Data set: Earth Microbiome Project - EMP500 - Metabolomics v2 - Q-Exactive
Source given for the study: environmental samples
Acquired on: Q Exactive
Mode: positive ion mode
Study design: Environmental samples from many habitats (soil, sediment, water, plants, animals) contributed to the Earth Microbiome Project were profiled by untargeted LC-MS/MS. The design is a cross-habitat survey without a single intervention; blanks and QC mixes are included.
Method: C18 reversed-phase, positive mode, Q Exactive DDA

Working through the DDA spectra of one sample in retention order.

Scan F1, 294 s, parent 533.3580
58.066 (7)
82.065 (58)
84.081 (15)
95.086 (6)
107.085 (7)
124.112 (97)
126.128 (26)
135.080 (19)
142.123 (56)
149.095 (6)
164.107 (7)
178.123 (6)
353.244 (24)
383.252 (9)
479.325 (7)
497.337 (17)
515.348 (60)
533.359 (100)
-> Best ion formula, uncertain: C30H49N2O6+. (p = 0.90).
Fragment ions: 533.359 C30H49N2O6+ (precursor) | 515.348 C30H47N2O5+ (loss of H2O) | 497.337 C30H45N2O4+ (loss of 2 H2O) | 383.252 C20H35N2O5+ | 353.244 C19H33N2O4+ | 178.123 C11H16NO+ | 164.107 C10H14NO+ | 149.095 C10H13O+ | 142.123 C8H16NO+ | 135.080 C9H11O+ | 126.128 C8H16N+ | 124.112 C8H14N+ | 107.085 C8H11+ | 95.086 C7H11+ | 84.081 C5H10N+ | 82.065 C5H8N+ | 58.066 C3H8N+

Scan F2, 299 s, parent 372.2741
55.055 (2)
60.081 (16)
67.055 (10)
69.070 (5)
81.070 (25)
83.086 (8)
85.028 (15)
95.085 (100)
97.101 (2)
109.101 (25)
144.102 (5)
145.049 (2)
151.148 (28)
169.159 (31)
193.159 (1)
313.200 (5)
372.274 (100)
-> Best ion formula, uncertain: C20H38NO5+. (p = 0.87).
Fragment ions: 372.274 C20H38NO5+ (precursor) | 313.200 C17H29O5+ (loss of C3H9N) | 169.159 C11H21O+ | 151.148 C11H19+ | 144.102 C7H14NO2+ | 109.101 C8H13+ | 95.085 C7H11+ | 85.028 C4H5O2+ | 83.086 C6H11+ | 81.070 C6H9+ | 69.070 C5H9+ | 67.055 C5H7+ | 60.081 C3H10N+

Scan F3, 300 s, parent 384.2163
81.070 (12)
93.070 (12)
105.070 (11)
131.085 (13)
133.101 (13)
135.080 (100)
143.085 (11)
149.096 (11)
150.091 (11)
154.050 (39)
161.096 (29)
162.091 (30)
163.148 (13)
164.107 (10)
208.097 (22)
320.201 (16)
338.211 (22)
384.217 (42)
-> The ion is C23H30NO4+. (p = 1.00).
Fragment ions: 384.217 C23H30NO4+ (precursor) | 338.211 C22H28NO2+ (loss of CH2O2) | 320.201 C22H26NO+ (loss of CH2O2 + H2O) | 208.097 C11H14NO3+ | 164.107 C10H14NO+ | 163.148 C12H19+ | 162.091 C10H12NO+ | 161.096 C11H13O+ | 154.050 C7H8NO3+ | 150.091 C9H12NO+ | 149.096 C10H13O+ | 143.085 C11H11+ | 135.080 C9H11O+ | 131.085 C10H11+ | 105.070 C8H9+ | 93.070 C7H9+ | 81.070 C6H9+

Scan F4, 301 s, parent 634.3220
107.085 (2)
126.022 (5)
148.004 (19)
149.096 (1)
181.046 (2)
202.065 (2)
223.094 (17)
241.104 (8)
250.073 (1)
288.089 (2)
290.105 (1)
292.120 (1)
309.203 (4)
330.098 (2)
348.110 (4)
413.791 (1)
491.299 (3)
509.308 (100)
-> Not annotated.

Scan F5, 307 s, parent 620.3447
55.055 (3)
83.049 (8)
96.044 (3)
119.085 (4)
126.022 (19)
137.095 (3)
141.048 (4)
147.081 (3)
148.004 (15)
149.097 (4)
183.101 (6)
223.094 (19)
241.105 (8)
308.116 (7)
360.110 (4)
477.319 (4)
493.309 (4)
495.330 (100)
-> No annotation.

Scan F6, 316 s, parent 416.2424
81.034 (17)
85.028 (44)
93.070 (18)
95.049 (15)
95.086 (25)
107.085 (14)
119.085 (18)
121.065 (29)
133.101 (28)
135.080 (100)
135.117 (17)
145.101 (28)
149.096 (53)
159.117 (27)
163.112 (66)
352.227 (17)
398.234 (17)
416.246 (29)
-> Likely formula C24H33NO5 ([M+H]+, ion C24H34NO5+). (p = 0.82).
Fragment ions: 416.246 C24H34NO5+ (precursor) | 398.234 C24H32NO4+ (loss of H2O) | 352.227 C23H30NO2+ (loss of CH2O2 + H2O) | 163.112 C11H15O+ | 159.117 C12H15+ | 149.096 C10H13O+ | 145.101 C11H13+ | 135.080 C9H11O+ | 121.065 C8H9O+ | 119.085 C9H11+ | 107.085 C8H11+ | 95.086 C7H11+ | 95.049 C6H7O+ | 93.070 C7H9+ | 85.028 C4H5O2+ | 81.034 C5H5O+

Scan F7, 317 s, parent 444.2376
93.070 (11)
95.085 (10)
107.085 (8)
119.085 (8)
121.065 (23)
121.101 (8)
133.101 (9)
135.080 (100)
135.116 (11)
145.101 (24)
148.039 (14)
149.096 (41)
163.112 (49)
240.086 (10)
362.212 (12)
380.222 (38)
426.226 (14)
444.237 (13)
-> The ion is C25H34NO6+. (p = 1.00).
Fragment ions: 444.237 C25H34NO6+ (precursor) | 426.226 C25H32NO5+ (loss of H2O) | 380.222 C24H30NO3+ (loss of CH2O2 + H2O) | 362.212 C24H28NO2+ (loss of CH6O4) | 240.086 C11H14NO5+ | 163.112 C11H15O+ | 149.096 C10H13O+ | 148.039 C8H6NO2+ | 145.101 C11H13+ | 135.080 C9H11O+ | 121.065 C8H9O+ | 119.085 C9H11+ | 107.085 C8H11+ | 95.085 C7H11+ | 93.070 C7H9+

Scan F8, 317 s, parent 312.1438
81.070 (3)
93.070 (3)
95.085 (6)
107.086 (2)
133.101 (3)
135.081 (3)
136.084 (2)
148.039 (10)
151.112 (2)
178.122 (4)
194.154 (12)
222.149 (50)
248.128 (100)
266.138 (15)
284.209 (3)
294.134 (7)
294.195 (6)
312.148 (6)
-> Likely formula C15H21NO6 ([M+H]+, ion C15H22NO6+). (p = 0.94).
Structure candidates for C15H21NO6 [M+H]+, most likely first: Domoic acid, CC(=CC=CC(C)C(=O)O)C1CNC(C(=O)O)C1CC(=O)O (0.19) | none of these (0.81)
Fragment ions: 312.148 C15H22NO6+ (precursor) | 294.134 C15H20NO5+ (loss of H2O) | 266.138 C14H20NO4+ (loss of CH2O2) | 248.128 C14H18NO3+ (loss of CH2O2 + H2O) | 222.149 C13H20NO2+ (loss of C2H2O4) | 194.154 C12H20NO+ | 178.122 C11H16NO+ | 148.039 C8H6NO2+ | 95.085 C7H11+

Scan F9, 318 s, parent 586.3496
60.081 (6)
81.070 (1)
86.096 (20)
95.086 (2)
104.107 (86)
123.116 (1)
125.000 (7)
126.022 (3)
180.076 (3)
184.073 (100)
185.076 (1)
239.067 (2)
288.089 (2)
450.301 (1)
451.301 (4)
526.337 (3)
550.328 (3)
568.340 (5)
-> Lipid PC 22:4 (C30H52NO8P, [M+H]+); chains and positions are not fixed. (p = 0.95).
Fragment ions: 568.340 C30H51NO7P+ (loss of H2O) | 184.073 C5H15NO4P+ | 125.000 C2H6O4P+ | 104.107 C5H14NO+ | 86.096 C5H12N+ | 60.081 C3H10N+

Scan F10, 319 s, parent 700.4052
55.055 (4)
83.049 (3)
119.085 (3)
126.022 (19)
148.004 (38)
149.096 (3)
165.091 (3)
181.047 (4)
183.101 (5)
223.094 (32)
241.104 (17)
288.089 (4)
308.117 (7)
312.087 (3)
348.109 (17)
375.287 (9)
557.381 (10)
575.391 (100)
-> Unassigned.

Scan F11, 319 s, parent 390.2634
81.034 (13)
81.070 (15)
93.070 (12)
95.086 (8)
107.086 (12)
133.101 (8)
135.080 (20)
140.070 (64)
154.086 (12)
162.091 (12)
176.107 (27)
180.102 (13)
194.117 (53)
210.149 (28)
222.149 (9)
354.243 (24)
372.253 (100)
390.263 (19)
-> Likely formula C23H35NO4 ([M+H]+, ion C23H36NO4+). (p = 0.83).
Fragment ions: 390.263 C23H36NO4+ (precursor) | 372.253 C23H34NO3+ (loss of H2O) | 354.243 C23H32NO2+ (loss of 2 H2O) | 222.149 C13H20NO2+ | 210.149 C12H20NO2+ | 194.117 C11H16NO2+ | 180.102 C10H14NO2+ | 176.107 C11H14NO+ | 162.091 C10H12NO+ | 154.086 C8H12NO2+ | 140.070 C7H10NO2+ | 135.080 C9H11O+ | 107.086 C8H11+ | 95.086 C7H11+ | 93.070 C7H9+ | 81.070 C6H9+ | 81.034 C5H5O+

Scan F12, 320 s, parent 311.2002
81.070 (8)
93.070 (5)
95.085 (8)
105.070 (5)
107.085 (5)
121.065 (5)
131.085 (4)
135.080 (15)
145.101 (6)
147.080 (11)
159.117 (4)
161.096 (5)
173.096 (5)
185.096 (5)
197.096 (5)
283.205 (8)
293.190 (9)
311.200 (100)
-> The ion is C21H27O2+. (p = 1.00).
Fragment ions: 311.200 C21H27O2+ (precursor) | 293.190 C21H25O+ (loss of H2O) | 283.205 C20H27O+ (loss of CO) | 197.096 C14H13O+ | 185.096 C13H13O+ | 173.096 C12H13O+ | 161.096 C11H13O+ | 159.117 C12H15+ | 147.080 C10H11O+ | 145.101 C11H13+ | 135.080 C9H11O+ | 131.085 C10H11+ | 121.065 C8H9O+ | 107.085 C8H11+ | 105.070 C8H9+ | 95.085 C7H11+ | 93.070 C7H9+ | 81.070 C6H9+

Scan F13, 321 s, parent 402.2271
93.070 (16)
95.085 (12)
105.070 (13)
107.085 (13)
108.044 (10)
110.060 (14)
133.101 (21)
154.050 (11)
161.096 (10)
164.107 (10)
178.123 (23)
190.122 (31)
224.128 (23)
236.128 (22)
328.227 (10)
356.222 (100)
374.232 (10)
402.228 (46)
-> Likely formula C23H31NO5 ([M+H]+, ion C23H32NO5+). (p = 0.75).
Fragment ions: 402.228 C23H32NO5+ (precursor) | 374.232 C22H32NO4+ (loss of CO) | 356.222 C22H30NO3+ (loss of CH2O2) | 328.227 C21H30NO2+ (loss of C2H2O3) | 236.128 C13H18NO3+ | 224.128 C12H18NO3+ | 190.122 C12H16NO+ | 178.123 C11H16NO+ | 164.107 C10H14NO+ | 161.096 C11H13O+ | 154.050 C7H8NO3+ | 110.060 C6H8NO+ | 108.044 C6H6NO+ | 107.085 C8H11+ | 105.070 C8H9+ | 95.085 C7H11+ | 93.070 C7H9+

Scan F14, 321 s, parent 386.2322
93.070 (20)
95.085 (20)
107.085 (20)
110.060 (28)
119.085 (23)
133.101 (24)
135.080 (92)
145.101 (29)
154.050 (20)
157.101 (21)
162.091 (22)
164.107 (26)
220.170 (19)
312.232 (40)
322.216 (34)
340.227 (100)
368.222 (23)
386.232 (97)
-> The ion is C23H32NO4+. (p = 1.00).
Fragment ions: 386.232 C23H32NO4+ (precursor) | 368.222 C23H30NO3+ (loss of H2O) | 340.227 C22H30NO2+ (loss of CH2O2) | 322.216 C22H28NO+ (loss of CH2O2 + H2O) | 312.232 C21H30NO+ (loss of C2H2O3) | 220.170 C14H22NO+ | 164.107 C10H14NO+ | 162.091 C10H12NO+ | 157.101 C12H13+ | 154.050 C7H8NO3+ | 145.101 C11H13+ | 135.080 C9H11O+ | 119.085 C9H11+ | 110.060 C6H8NO+ | 107.085 C8H11+ | 95.085 C7H11+ | 93.070 C7H9+

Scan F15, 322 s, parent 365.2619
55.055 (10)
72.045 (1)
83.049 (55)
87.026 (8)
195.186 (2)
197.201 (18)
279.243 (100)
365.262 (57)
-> Best formula C21H36N2OS as [M+H]+; not identified further.
Fragment ions: 365.262 C21H37N2OS+ (precursor) | 279.243 C17H31N2O+ (loss of C4H6S) | 197.201 C12H25N2+ | 87.026 C4H7S+ | 83.049 C5H7O+ | 55.055 C4H7+

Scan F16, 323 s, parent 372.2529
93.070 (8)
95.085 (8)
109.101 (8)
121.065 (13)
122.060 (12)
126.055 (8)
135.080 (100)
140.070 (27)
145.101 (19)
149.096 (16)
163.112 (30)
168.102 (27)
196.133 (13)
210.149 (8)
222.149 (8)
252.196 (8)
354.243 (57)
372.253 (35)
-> The ion is C23H34NO3+. (p = 0.99).
Fragment ions: 372.253 C23H34NO3+ (precursor) | 354.243 C23H32NO2+ (loss of H2O) | 252.196 C15H26NO2+ | 222.149 C13H20NO2+ | 210.149 C12H20NO2+ | 196.133 C11H18NO2+ | 168.102 C9H14NO2+ | 163.112 C11H15O+ | 149.096 C10H13O+ | 145.101 C11H13+ | 140.070 C7H10NO2+ | 135.080 C9H11O+ | 126.055 C6H8NO2+ | 122.060 C7H8NO+ | 121.065 C8H9O+ | 109.101 C8H13+ | 95.085 C7H11+ | 93.070 C7H9+

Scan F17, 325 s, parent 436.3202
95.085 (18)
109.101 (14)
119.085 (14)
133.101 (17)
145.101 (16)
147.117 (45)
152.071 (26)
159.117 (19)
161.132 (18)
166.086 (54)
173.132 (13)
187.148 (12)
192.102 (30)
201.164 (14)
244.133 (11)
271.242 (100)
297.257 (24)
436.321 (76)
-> Best ion formula, uncertain: C29H42NO2+. Possibly formed in the source. (p = 0.66).
Fragment ions: 436.321 C29H42NO2+ (precursor) | 297.257 C22H33+ | 271.242 C20H31+ | 244.133 C15H18NO2+ | 201.164 C15H21+ | 192.102 C11H14NO2+ | 187.148 C14H19+ | 173.132 C13H17+ | 166.086 C9H12NO2+ | 161.132 C12H17+ | 159.117 C12H15+ | 152.071 C8H10NO2+ | 147.117 C11H15+ | 145.101 C11H13+ | 119.085 C9H11+ | 109.101 C8H13+ | 95.085 C7H11+

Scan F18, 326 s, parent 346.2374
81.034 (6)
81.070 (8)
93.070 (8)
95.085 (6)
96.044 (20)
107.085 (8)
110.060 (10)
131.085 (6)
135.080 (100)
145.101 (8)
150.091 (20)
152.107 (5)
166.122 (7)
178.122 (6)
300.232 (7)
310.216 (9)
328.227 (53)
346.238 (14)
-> Likely formula C21H31NO3 ([M+H]+, ion C21H32NO3+). (p = 0.77).
Fragment ions: 346.238 C21H32NO3+ (precursor) | 328.227 C21H30NO2+ (loss of H2O) | 310.216 C21H28NO+ (loss of 2 H2O) | 300.232 C20H30NO+ (loss of CH2O2) | 178.122 C11H16NO+ | 166.122 C10H16NO+ | 152.107 C9H14NO+ | 150.091 C9H12NO+ | 145.101 C11H13+ | 135.080 C9H11O+ | 131.085 C10H11+ | 110.060 C6H8NO+ | 107.085 C8H11+ | 96.044 C5H6NO+ | 95.085 C7H11+ | 93.070 C7H9+ | 81.070 C6H9+ | 81.034 C5H5O+

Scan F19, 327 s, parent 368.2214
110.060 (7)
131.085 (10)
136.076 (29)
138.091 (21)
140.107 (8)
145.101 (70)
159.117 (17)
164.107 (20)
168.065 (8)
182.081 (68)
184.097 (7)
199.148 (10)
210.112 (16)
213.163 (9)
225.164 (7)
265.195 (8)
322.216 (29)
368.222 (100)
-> The ion is C23H30NO3+. (p = 0.99).
Fragment ions: 368.222 C23H30NO3+ (precursor) | 322.216 C22H28NO+ (loss of CH2O2) | 265.195 C20H25+ | 225.164 C17H21+ | 213.163 C16H21+ | 210.112 C11H16NO3+ | 199.148 C15H19+ | 184.097 C9H14NO3+ | 182.081 C9H12NO3+ | 168.065 C8H10NO3+ | 164.107 C10H14NO+ | 159.117 C12H15+ | 145.101 C11H13+ | 140.107 C8H14NO+ | 138.091 C8H12NO+ | 136.076 C8H10NO+ | 131.085 C10H11+ | 110.060 C6H8NO+

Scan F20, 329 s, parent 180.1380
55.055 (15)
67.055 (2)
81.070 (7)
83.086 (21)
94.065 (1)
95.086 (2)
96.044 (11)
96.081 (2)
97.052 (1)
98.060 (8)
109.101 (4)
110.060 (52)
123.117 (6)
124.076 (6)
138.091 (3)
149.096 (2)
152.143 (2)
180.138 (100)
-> Level 3: related to *NCCCCC with * = one 10:3 acyl chain, with -C4H8 (-56.0626 Da). Ion C11H18NO+, neutral C11H17NO. Probably C4H8 fewer (shorter chain); the site is not known.
Fragment ions: 180.138 C11H18NO+ (precursor) | 152.143 C10H18N+ (loss of CO) | 149.096 C10H13O+ (loss of CH5N) | 138.091 C8H12NO+ (loss of C3H6) | 124.076 C7H10NO+ (loss of C4H8) | 110.060 C6H8NO+ (loss of C5H10) | 109.101 C8H13+ (loss of C3H5NO) | 98.060 C5H8NO+ (loss of C6H10) | 96.081 C6H10N+ (loss of C5H8O) | 96.044 C5H6NO+ (loss of C6H12) | 95.086 C7H11+ (loss of C4H7NO) | 83.086 C6H11+ (loss of C5H7NO) | 81.070 C6H9+ (loss of C5H9NO) | 67.055 C5H7+ | 55.055 C4H7+

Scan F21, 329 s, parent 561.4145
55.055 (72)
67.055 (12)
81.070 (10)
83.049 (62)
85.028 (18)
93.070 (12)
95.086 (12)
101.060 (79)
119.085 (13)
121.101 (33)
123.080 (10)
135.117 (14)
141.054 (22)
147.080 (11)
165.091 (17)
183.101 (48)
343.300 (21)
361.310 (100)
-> The ion is C34H57O6+. (p = 0.94).
Fragment ions: 361.310 C24H41O2+ | 343.300 C24H39O+ | 183.101 C10H15O3+ | 165.091 C10H13O2+ | 147.080 C10H11O+ | 141.054 C7H9O3+ | 123.080 C8H11O+ | 119.085 C9H11+ | 101.060 C5H9O2+ | 95.086 C7H11+ | 93.070 C7H9+ | 85.028 C4H5O2+ | 83.049 C5H7O+ | 81.070 C6H9+ | 67.055 C5H7+ | 55.055 C4H7+

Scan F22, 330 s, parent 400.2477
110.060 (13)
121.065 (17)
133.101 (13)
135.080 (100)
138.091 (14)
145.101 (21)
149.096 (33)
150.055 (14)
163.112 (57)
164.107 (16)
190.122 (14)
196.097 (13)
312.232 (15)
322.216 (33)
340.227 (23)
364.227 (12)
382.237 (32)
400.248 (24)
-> The ion is C24H34NO4+. (p = 1.00).
Fragment ions: 400.248 C24H34NO4+ (precursor) | 382.237 C24H32NO3+ (loss of H2O) | 364.227 C24H30NO2+ (loss of 2 H2O) | 340.227 C22H30NO2+ (loss of C2H4O2) | 322.216 C22H28NO+ (loss of C2H6O3) | 312.232 C21H30NO+ (loss of C3H4O3) | 196.097 C10H14NO3+ | 190.122 C12H16NO+ | 164.107 C10H14NO+ | 163.112 C11H15O+ | 150.055 C8H8NO2+ | 149.096 C10H13O+ | 145.101 C11H13+ | 138.091 C8H12NO+ | 135.080 C9H11O+ | 121.065 C8H9O+ | 110.060 C6H8NO+

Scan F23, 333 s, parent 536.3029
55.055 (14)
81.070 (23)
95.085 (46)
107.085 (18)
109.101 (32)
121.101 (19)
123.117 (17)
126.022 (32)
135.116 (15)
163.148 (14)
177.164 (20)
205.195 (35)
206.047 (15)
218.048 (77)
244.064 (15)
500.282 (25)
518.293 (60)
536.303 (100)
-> Precursor ion composition C29H46NO6S+; no structure assigned.
Fragment ions: 536.303 C29H46NO6S+ (precursor) | 518.293 C29H44NO5S+ (loss of H2O) | 500.282 C29H42NO4S+ (loss of 2 H2O) | 244.064 C10H14NO4S+ | 218.048 C8H12NO4S+ | 206.047 C7H12NO4S+ | 205.195 C15H25+ | 177.164 C13H21+ | 163.148 C12H19+ | 126.022 C2H8NO3S+ | 109.101 C8H13+ | 107.085 C8H11+ | 95.085 C7H11+ | 81.070 C6H9+ | 55.055 C4H7+

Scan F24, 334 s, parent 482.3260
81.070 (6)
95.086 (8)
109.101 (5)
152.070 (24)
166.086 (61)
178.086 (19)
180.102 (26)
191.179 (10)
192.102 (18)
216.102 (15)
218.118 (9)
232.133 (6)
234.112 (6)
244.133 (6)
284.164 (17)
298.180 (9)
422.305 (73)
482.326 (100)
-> The ion is C30H44NO4+. (p = 0.93).
Fragment ions: 482.326 C30H44NO4+ (precursor) | 422.305 C28H40NO2+ (loss of C2H4O2) | 298.180 C19H24NO2+ | 284.164 C18H22NO2+ | 244.133 C15H18NO2+ | 234.112 C13H16NO3+ | 232.133 C14H18NO2+ | 218.118 C13H16NO2+ | 216.102 C13H14NO2+ | 192.102 C11H14NO2+ | 191.179 C14H23+ | 180.102 C10H14NO2+ | 178.086 C10H12NO2+ | 166.086 C9H12NO2+ | 152.070 C8H10NO2+ | 109.101 C8H13+ | 95.086 C7H11+ | 81.070 C6H9+

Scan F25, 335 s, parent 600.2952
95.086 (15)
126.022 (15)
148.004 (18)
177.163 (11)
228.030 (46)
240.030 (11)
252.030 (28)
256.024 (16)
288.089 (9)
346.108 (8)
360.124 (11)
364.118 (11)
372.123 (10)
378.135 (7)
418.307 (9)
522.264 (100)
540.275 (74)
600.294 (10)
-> Likely formula C31H47NO7S ([M+Na]+, ion C31H47NNaO7S+). (p = 0.94).
Fragment ions: 600.294 C31H47NNaO7S+ (precursor) | 540.275 C29H43NNaO5S+ (loss of C2H4O2) | 522.264 C29H41NNaO4S+ (loss of C2H6O3) | 418.307 C27H41NNaO+ | 378.135 C17H25NNaO5S+ | 372.123 C18H23NNaO4S+ | 364.118 C16H23NNaO5S+ | 360.124 C17H23NNaO4S+ | 346.108 C16H21NNaO4S+ | 288.089 C12H18NO5S+ | 240.030 C8H11NNaO4S+ | 177.163 C13H21+ | 126.022 C2H8NO3S+ | 95.086 C7H11+

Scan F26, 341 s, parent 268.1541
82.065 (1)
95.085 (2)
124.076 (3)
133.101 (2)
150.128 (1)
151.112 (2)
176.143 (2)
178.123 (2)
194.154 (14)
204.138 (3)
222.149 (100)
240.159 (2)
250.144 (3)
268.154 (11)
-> Likely formula C14H21NO4 ([M+H]+, ion C14H22NO4+). (p = 0.85).
Fragment ions: 268.154 C14H22NO4+ (precursor) | 222.149 C13H20NO2+ (loss of CH2O2) | 194.154 C12H20NO+ (loss of C2H2O3)

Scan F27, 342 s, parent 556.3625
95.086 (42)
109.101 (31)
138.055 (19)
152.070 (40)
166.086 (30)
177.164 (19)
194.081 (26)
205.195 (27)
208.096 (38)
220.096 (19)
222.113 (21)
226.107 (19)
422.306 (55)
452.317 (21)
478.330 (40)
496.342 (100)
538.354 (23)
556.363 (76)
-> The ion is C33H50NO6+. (p = 0.96).
Fragment ions: 556.363 C33H50NO6+ (precursor) | 538.354 C33H48NO5+ (loss of H2O) | 496.342 C31H46NO4+ (loss of C2H4O2) | 478.330 C31H44NO3+ (loss of C2H6O3) | 452.317 C29H42NO3+ | 422.306 C28H40NO2+ | 226.107 C11H16NO4+ | 222.113 C12H16NO3+ | 220.096 C12H14NO3+ | 208.096 C11H14NO3+ | 205.195 C15H25+ | 194.081 C10H12NO3+ | 177.164 C13H21+ | 166.086 C9H12NO2+ | 152.070 C8H10NO2+ | 138.055 C7H8NO2+ | 109.101 C8H13+ | 95.086 C7H11+

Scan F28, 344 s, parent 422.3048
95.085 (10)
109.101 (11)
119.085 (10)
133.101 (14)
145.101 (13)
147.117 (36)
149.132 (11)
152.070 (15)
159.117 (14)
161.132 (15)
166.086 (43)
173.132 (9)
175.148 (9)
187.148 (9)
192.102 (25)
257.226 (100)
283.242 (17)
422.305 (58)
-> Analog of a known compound (CC(C=CC1=C(C)CCCC1(C)C)=CC=CC(C)=CCNC(Cc1ccccc1)C(=O)O); mass difference -12.0000, -C. So [M+H]+ of C28H39NO2. The link is tentative. May be an in-source fragment of F27.
Fragment ions: 422.305 C28H40NO2+ (precursor) | 257.226 C19H29+ | 187.148 C14H19+ | 175.148 C13H19+ | 173.132 C13H17+ | 166.086 C9H12NO2+ | 161.132 C12H17+ | 159.117 C12H15+ | 149.132 C11H17+ | 147.117 C11H15+ | 145.101 C11H13+ | 119.085 C9H11+ | 109.101 C8H13+ | 95.085 C7H11+

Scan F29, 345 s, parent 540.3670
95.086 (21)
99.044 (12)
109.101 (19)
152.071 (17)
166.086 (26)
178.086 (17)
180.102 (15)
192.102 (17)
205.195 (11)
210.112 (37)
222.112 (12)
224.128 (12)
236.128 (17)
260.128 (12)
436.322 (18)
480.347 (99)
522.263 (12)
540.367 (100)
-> The ion is C33H50NO5+. (p = 0.94).
Fragment ions: 540.367 C33H50NO5+ (precursor) | 480.347 C31H46NO3+ (loss of C2H4O2) | 436.322 C29H42NO2+ | 260.128 C15H18NO3+ | 236.128 C13H18NO3+ | 224.128 C12H18NO3+ | 222.112 C12H16NO3+ | 210.112 C11H16NO3+ | 205.195 C15H25+ | 192.102 C11H14NO2+ | 180.102 C10H14NO2+ | 178.086 C10H12NO2+ | 166.086 C9H12NO2+ | 152.071 C8H10NO2+ | 109.101 C8H13+ | 99.044 C5H7O2+ | 95.086 C7H11+
